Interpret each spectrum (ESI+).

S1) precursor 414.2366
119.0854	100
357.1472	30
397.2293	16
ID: Ion C21H33N3NaO4+, likely [M+Na]+ of C21H33N3O4; structure open. Class: Benzene and substituted derivatives. This ion alone may not settle the call. Retention time: 626 s.
Fragment ions: m/z 119.0854 C9H11+

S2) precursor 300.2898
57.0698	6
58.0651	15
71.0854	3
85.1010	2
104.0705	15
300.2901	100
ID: The ion is C18H38NO2+. Retention time: 635 s.
Fragment ions: m/z 57.0698 C4H9+; m/z 58.0651 C3H8N+; m/z 71.0854 C5H11+; m/z 85.1010 C6H13+; m/z 104.0705 C4H10NO2+ (C14H28 lost); m/z 300.2901 C18H38NO2+ precursor
Possible structures (probability): laurcetium, CCCCCCCCCCCC[N+](C)(C)CC(=O)OCC as [M]+ (6%); carboxymethyl-dimethyl-tetradecylazanium, CCCCCCCCCCCCCC[N+](C)(C)CC(=O)O as [M+H]+ (4%); something else (90%)

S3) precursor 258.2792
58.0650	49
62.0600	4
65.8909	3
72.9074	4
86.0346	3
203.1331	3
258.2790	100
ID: The ion is C16H36NO+. Retention time: 656 s.
Fragment ions: m/z 58.0650 C3H8N+; m/z 62.0600 C2H8NO+ (C14H28 lost); m/z 258.2790 C16H36NO+ precursor

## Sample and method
Sample origin: Bifidobacterium longum
MS platform: Orbitrap Fusion Lumos
Preparation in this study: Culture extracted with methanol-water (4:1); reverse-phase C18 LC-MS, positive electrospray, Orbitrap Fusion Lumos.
Time: 8 hours
Method: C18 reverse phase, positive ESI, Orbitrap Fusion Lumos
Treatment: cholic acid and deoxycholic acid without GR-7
Extract: methanol-water (4:1)
Material: culture
Dataset: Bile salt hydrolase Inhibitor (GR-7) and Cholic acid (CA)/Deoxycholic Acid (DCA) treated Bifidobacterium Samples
Keywords: Bifidobacterium, Bile Acids, GR-7
